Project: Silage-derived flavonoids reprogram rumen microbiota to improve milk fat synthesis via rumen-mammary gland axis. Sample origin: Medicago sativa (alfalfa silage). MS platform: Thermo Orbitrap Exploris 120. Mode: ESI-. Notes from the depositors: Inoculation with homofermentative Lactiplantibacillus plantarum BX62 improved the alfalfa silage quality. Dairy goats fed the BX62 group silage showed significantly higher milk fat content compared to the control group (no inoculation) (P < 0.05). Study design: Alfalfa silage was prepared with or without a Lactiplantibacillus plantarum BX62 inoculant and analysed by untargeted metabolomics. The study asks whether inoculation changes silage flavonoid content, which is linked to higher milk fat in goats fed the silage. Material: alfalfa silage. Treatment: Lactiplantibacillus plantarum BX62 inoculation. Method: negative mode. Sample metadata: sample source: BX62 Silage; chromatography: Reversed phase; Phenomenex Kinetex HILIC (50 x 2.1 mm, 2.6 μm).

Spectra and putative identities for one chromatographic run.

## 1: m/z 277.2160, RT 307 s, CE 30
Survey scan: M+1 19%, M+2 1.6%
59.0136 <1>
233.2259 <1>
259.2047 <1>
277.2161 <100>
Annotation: Ion formula C18H29O2-; adduct and structure open. Likely class: Fatty Acyls. Possibly formed in the source. (p = 1.00).
Annotated peaks: 59.0136: C2H3O2-; 233.2259: C17H29- (CO2 lost); 259.2047: C18H27O- (H2O lost); 277.2161: C18H29O2- (precursor)

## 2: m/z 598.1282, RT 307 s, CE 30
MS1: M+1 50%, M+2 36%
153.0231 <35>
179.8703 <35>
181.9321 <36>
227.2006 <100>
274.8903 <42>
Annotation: Not annotated.

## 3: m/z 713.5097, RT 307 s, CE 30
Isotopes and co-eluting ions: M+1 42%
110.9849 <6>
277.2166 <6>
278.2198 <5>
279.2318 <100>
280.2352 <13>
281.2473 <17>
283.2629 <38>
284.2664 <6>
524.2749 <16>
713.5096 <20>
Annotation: Level 3: C40H75O8P | [M-H]- | *OCC(COP(=O)(O)OC)O* with * = 2 chains, 36:2 in total or isomer.
Annotated peaks: 110.9849: CH4O4P-; 279.2318: C18H31O2-; 281.2473: C18H33O2-; 283.2629: C18H35O2-; 713.5096: C40H74O8P- (precursor)

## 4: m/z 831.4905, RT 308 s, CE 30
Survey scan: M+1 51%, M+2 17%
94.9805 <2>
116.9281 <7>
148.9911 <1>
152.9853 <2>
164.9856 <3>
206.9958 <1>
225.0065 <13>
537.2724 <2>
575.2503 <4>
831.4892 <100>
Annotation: Not annotated.

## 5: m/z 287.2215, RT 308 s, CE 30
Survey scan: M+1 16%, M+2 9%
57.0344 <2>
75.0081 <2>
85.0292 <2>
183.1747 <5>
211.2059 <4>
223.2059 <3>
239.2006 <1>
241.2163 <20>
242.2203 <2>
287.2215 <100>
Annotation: Ion formula C16H31O4-; adduct and structure open. Likely class: Fatty Acyls. (p = 1.00).
Annotated peaks: 57.0344: C3H5O-; 75.0081: C2H3O3-; 85.0292: C4H5O2-; 183.1747: C12H23O-; 211.2059: C14H27O- (C2H4O3 lost); 223.2059: C15H27O- (CH2O2 + H2O lost); 239.2006: C15H27O2- (CH4O2 lost); 241.2163: C15H29O2- (CH2O2 lost); 287.2215: C16H31O4- (precursor)

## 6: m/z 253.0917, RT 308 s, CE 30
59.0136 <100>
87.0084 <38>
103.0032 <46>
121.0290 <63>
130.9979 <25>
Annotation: Ion formula C9H17O8-; adduct and structure open. (p = 0.99).
Annotated peaks: 59.0136: C2H3O2-; 87.0084: C3H3O3-; 103.0032: C3H3O4-; 121.0290: C7H5O2-; 130.9979: C4H3O5-
Ranked candidates for C7H14O6 [M+CH3COO]-: Quebrachitol, COC1C(O)C(O)C(O)C(O)C1O 10%; Methyl beta-galactoside, COC1OC(CO)C(O)C(O)C1O 4%; none of these 86%

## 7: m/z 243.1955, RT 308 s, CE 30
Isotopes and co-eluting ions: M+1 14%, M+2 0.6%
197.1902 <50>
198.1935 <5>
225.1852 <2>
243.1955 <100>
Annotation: Ion formula C14H27O3-; adduct and structure open. Likely class: Fatty Acyls. (p = 1.00).
Annotated peaks: 197.1902: C13H25O- (CH2O2 lost); 243.1955: C14H27O3- (precursor)

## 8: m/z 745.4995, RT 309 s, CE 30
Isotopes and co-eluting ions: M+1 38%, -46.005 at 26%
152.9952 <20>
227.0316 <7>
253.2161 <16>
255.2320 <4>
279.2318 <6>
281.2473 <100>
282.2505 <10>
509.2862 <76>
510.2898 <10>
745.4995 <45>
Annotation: [M-H]- of PG 16:1_18:1, C40H75O10P (rule-based lipid annotation).
Annotated peaks: 152.9952: C3H6O5P-; 227.0316: C6H12O7P-; 253.2161: C16H29O2-; 255.2320: C16H31O2-; 279.2318: C18H31O2-; 281.2473: C18H33O2-; 509.2862: C24H46O9P-; 745.4995: C40H74O10P- (precursor)

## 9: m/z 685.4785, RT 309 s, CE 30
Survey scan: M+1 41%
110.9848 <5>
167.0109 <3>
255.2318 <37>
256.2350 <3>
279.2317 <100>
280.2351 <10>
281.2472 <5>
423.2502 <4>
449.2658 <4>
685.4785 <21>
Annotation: Ion C38H70O8P-, likely [M-H]- of C38H71O8P; structure open. Likely class: Glycerophospholipids. (p = 1.00).
Annotated peaks: 110.9848: CH4O4P-; 255.2318: C16H31O2-; 279.2317: C18H31O2-; 281.2472: C18H33O2-; 423.2502: C20H40O7P-; 685.4785: C38H70O8P- (precursor)
Ranked candidates for C38H71O8P [M-H]-: CCCCCC=CCC=CCCCCCCCC(=O)OCC(COP(=O)(O)OC)OC(=O)CCCCCCCCCCCCCCC (in silico) 13%; CCCCCCC=CCCCCCCCC(=O)OCC(COP(=O)(O)OC)OC(=O)CCCCCCCC=CCCCCCCCC 11%; CCCCCCCC=CCCCCCCCC(=O)OCC(COP(=O)(O)OC)OC(=O)CCCCCCCC=CCCCCCCC 4%; none of these 72%

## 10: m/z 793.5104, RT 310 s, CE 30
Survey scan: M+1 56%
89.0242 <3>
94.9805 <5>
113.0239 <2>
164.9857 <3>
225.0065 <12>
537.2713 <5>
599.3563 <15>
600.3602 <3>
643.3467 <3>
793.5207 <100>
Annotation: Lipid: SQDG 32:0 (C41H78O12S, [M-H]-). Only the total of carbons and double bonds is known.
Annotated peaks: 89.0242: C3H5O3-; 94.9805: CH3O3S-; 113.0239: C5H5O3-; 164.9857: C4H5O5S-; 225.0065: C6H9O7S-; 537.2713: C25H45O10S-

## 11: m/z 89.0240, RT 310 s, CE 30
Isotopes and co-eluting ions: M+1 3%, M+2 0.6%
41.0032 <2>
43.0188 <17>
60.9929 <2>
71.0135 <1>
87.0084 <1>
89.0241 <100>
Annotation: Ion formula C3H5O3-; adduct and structure open. Possibly formed in the source. (p = 1.00).
Annotated peaks: 41.0032: C2HO- (CH4O2 lost); 43.0188: C2H3O- (CH2O2 lost); 60.9929: CHO3- (C2H4 lost); 71.0135: C3H3O2- (H2O lost); 89.0241: C3H5O3- (precursor)

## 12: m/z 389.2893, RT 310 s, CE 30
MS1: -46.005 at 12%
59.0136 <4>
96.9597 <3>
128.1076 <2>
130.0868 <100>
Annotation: Not annotated.

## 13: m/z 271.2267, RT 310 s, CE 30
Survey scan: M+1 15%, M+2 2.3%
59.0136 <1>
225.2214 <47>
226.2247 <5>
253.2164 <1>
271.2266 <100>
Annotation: Ion formula C16H31O3-; adduct and structure open. Likely class: Fatty Acyls. (p = 1.00).
Annotated peaks: 225.2214: C15H29O- (CH2O2 lost); 271.2266: C16H31O3- (precursor)

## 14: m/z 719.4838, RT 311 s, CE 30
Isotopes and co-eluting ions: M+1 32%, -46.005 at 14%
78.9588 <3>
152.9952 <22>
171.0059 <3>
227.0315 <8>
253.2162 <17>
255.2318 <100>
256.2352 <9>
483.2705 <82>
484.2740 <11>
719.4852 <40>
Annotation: Lipid: PG 16:0_16:1 (C38H73O10P, [M-H]-). Chain lengths come from the fragments; sn-positions and double-bond positions are open.
Annotated peaks: 152.9952: C3H6O5P-; 227.0315: C6H12O7P-; 253.2162: C16H29O2-; 255.2318: C16H31O2-; 483.2705: C22H44O9P-; 719.4852: C38H72O10P- (precursor)

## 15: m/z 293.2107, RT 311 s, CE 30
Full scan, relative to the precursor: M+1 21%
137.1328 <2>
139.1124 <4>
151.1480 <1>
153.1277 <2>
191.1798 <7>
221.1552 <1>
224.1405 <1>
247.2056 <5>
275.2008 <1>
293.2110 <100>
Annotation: Ion formula C18H29O3-; adduct and structure open. Likely class: Fatty Acyls. (p = 1.00).
Annotated peaks: 137.1328: C10H17-; 139.1124: C9H15O-; 151.1480: C11H19-; 153.1277: C10H17O-; 191.1798: C14H23-; 224.1405: C13H20O3-•; 247.2056: C17H27O- (CH2O2 lost); 275.2008: C18H27O2- (H2O lost); 293.2110: C18H29O3- (precursor)

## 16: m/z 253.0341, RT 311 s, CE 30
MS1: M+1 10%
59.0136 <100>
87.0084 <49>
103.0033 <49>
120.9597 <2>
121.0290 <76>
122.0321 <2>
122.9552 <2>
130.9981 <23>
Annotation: Ion formula C11H9O7-; adduct and structure open. Likely class: Benzene and substituted derivatives. (p = 1.00).
Annotated peaks: 59.0136: C2H3O2-; 87.0084: C3H3O3-; 103.0033: C3H3O4-; 121.0290: C7H5O2-; 130.9981: C4H3O5-

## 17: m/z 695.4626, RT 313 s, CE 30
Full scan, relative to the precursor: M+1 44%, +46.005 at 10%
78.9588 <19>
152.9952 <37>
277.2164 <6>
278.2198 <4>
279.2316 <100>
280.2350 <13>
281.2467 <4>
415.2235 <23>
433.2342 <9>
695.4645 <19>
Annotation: Lipid: PA 18:2_18:2 (C39H69O8P, [M-H]-). Chain lengths come from the fragments; sn-positions and double-bond positions are open.
Annotated peaks: 78.9588: O3P-; 152.9952: C3H6O5P-; 277.2164: C18H29O2-; 279.2316: C18H31O2-; 281.2467: C18H33O2-; 415.2235: C21H36O6P-; 433.2342: C21H38O7P-; 695.4645: C39H68O8P- (precursor)

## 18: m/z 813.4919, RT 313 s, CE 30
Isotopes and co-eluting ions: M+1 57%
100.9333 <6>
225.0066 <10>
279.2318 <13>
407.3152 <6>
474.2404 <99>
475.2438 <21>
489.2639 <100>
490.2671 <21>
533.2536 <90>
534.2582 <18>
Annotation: Unknown.

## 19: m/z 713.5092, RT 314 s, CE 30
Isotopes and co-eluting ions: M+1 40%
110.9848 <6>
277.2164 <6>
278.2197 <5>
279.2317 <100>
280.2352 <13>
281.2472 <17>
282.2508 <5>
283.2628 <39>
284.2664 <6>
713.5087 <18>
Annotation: [M-H]- of *OCC(COP(=O)(O)OC)O* with * = 2 chains, 36:2 in total, C40H75O8P; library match, given at the level the spectrum supports.
Annotated peaks: 110.9848: CH4O4P-; 279.2317: C18H31O2-; 281.2472: C18H33O2-; 283.2628: C18H35O2-; 713.5087: C40H74O8P- (precursor)

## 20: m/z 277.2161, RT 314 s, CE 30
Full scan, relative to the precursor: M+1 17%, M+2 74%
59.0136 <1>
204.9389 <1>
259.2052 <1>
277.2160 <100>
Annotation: Ion formula C18H29O2-; adduct and structure open. Likely class: Fatty Acyls. Possibly formed in the source. (p = 1.00).
Annotated peaks: 59.0136: C2H3O2-; 259.2052: C18H27O- (H2O lost); 277.2160: C18H29O2- (precursor)

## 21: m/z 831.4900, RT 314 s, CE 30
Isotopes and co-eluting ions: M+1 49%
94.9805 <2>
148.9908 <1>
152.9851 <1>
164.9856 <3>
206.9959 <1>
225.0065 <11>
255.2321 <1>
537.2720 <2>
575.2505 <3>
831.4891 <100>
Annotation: Unknown.

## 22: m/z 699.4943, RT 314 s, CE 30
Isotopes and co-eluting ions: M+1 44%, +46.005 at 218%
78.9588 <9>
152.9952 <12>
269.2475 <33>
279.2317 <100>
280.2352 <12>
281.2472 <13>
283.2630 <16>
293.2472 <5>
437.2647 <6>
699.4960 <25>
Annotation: Lipid: PA 36:2 (C39H73O8P, [M-H]-). Sum composition; the individual chains are not resolved.
Annotated peaks: 78.9588: O3P-; 152.9952: C3H6O5P-; 269.2475: C17H33O2-; 279.2317: C18H31O2-; 281.2472: C18H33O2-; 283.2630: C18H35O2-; 293.2472: C19H33O2-; 437.2647: C21H42O7P-; 699.4960: C39H72O8P- (precursor)

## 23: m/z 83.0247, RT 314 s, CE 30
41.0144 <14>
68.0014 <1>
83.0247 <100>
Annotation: Ion C3H3N2O-, likely [M-H]- of C3H4N2O; structure open. (p = 0.99).
Annotated peaks: 68.0014: C2N2O-•; 83.0247: C3H3N2O- (precursor)
Ranked candidates for C3H4N2O [M-H]-: N-cyanoacetamide, CC(=O)NC#N 39%; none of these 61%

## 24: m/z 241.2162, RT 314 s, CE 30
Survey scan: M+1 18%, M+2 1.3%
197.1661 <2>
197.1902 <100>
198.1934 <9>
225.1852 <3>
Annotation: Ion C15H29O2-, likely [M-H]- of C15H30O2; structure open. (p = 0.99).
Annotated peaks: 197.1902: C13H25O- (C2H4O lost)
Ranked candidates for C15H30O2 [M-H]-: 3-hydroxypentadecan-2-one, CCCCCCCCCCCCC(O)C(C)=O 13%; 2-hydroxypentadecan-4-one, CCCCCCCCCCCC(=O)CC(C)O 3%; none of these 84%

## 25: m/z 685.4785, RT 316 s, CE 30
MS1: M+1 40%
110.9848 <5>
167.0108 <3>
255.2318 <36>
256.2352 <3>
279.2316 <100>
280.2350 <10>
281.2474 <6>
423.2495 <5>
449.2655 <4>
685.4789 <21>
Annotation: Ion C38H70O8P-, likely [M-H]- of C38H71O8P; structure open. Likely class: Glycerophospholipids. (p = 1.00).
Annotated peaks: 110.9848: CH4O4P-; 255.2318: C16H31O2-; 279.2316: C18H31O2-; 281.2474: C18H33O2-; 423.2495: C20H40O7P-; 685.4789: C38H70O8P- (precursor)
Ranked candidates for C38H71O8P [M-H]-: CCCCCC=CCC=CCCCCCCCC(=O)OCC(COP(=O)(O)OC)OC(=O)CCCCCCCCCCCCCCC (in silico) 13%; CCCCCCC=CCCCCCCCC(=O)OCC(COP(=O)(O)OC)OC(=O)CCCCCCCC=CCCCCCCCC 11%; CCCCCCCC=CCCCCCCCC(=O)OCC(COP(=O)(O)OC)OC(=O)CCCCCCCC=CCCCCCCC 4%; none of these 72%

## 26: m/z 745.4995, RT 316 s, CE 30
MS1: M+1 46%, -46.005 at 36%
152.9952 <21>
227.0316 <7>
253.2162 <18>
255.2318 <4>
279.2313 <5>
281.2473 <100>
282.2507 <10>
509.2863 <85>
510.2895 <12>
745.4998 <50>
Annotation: [M-H]- of PG 16:1_18:1, C40H75O10P (rule-based lipid annotation).
Annotated peaks: 152.9952: C3H6O5P-; 227.0316: C6H12O7P-; 253.2162: C16H29O2-; 279.2313: C18H31O2-; 281.2473: C18H33O2-; 509.2863: C24H46O9P-; 745.4998: C40H74O10P- (precursor)

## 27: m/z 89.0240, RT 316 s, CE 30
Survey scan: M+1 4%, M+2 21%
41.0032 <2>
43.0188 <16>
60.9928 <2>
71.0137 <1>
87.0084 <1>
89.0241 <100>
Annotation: Ion formula C3H5O3-; adduct and structure open. Possibly formed in the source. (p = 1.00).
Annotated peaks: 41.0032: C2HO- (CH4O2 lost); 43.0188: C2H3O- (CH2O2 lost); 60.9928: CHO3- (C2H4 lost); 71.0137: C3H3O2- (H2O lost); 89.0241: C3H5O3- (precursor)

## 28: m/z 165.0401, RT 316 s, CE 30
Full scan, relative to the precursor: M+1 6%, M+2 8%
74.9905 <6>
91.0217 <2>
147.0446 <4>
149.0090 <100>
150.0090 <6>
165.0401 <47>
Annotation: Not annotated.

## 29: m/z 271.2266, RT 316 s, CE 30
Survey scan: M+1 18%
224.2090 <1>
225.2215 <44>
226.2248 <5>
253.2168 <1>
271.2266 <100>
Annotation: Ion formula C16H31O3-; adduct and structure open. (p = 1.00).
Annotated peaks: 225.2215: C15H29O- (CH2O2 lost); 271.2266: C16H31O3- (precursor)

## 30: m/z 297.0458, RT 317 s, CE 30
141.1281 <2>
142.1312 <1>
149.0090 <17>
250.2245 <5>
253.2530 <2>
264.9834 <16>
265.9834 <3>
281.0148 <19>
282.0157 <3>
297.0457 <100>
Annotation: No annotation.

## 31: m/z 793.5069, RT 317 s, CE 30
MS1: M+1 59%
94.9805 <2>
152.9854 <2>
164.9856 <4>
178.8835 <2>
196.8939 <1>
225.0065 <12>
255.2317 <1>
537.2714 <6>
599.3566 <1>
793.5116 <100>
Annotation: Ion C41H77O12S-, likely [M-H]- of C41H78O12S; structure open. (p = 0.98).
Annotated peaks: 94.9805: CH3O3S-; 152.9854: C3H5O5S-; 164.9856: C4H5O5S-; 225.0065: C6H9O7S-; 255.2317: C16H31O2-; 537.2714: C25H45O10S-; 793.5116: C41H77O12S- (precursor)

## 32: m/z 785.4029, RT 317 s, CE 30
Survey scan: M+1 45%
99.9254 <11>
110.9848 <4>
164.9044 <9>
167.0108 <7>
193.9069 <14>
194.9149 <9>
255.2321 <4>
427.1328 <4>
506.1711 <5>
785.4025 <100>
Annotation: Unknown.

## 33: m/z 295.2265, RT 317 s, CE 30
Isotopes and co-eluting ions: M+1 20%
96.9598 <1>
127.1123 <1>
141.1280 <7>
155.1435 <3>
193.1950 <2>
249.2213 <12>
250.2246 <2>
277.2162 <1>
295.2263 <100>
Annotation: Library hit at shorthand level: FA 18:2;O | C18H32O3 | [M-H]-. Compound class: fatty acid.
Annotated peaks: 127.1123: C8H15O-; 141.1280: C9H17O-; 155.1435: C10H19O-; 249.2213: C17H29O- (CH2O2 lost); 277.2162: C18H29O2- (H2O lost); 295.2263: C18H31O3- (precursor)

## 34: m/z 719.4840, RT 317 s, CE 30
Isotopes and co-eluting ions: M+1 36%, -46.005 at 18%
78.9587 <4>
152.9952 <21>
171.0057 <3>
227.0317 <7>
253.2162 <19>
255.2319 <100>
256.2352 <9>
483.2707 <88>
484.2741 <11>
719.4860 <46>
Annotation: [M-H]- of PG 16:0_16:1, C38H73O10P (rule-based lipid annotation).
Annotated peaks: 152.9952: C3H6O5P-; 227.0317: C6H12O7P-; 253.2162: C16H29O2-; 255.2319: C16H31O2-; 483.2707: C22H44O9P-; 719.4860: C38H72O10P- (precursor)

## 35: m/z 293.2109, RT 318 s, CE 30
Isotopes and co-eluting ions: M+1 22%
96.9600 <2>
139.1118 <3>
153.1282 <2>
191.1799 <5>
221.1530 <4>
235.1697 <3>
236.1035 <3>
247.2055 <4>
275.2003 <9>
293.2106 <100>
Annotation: Ion formula C18H29O3-; adduct and structure open. Likely class: Fatty Acyls. (p = 1.00).
Annotated peaks: 139.1118: C9H15O-; 153.1282: C10H17O-; 191.1799: C14H23-; 221.1530: C14H21O2- (C4H8O lost); 235.1697: C15H23O2- (C3H6O lost); 247.2055: C17H27O- (CH2O2 lost); 275.2003: C18H27O2- (H2O lost); 293.2106: C18H29O3- (precursor)

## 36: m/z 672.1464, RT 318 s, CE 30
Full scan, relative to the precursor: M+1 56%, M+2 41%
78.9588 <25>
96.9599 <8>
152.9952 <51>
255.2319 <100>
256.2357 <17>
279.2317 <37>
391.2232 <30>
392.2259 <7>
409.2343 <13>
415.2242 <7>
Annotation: No confident match or formula.

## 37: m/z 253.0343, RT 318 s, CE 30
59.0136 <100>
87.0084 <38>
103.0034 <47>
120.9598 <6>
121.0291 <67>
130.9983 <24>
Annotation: Ion formula C11H9O7-; adduct and structure open. Likely class: Benzene and substituted derivatives. (p = 1.00).
Annotated peaks: 59.0136: C2H3O2-; 87.0084: C3H3O3-; 103.0034: C3H3O4-; 121.0291: C7H5O2-; 130.9983: C4H3O5-

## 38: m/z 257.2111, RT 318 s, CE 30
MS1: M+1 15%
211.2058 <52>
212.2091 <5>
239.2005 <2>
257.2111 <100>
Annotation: Ion formula C15H29O3-; adduct and structure open. Likely class: Fatty Acyls. (p = 1.00).
Annotated peaks: 211.2058: C14H27O- (CH2O2 lost); 257.2111: C15H29O3- (precursor)
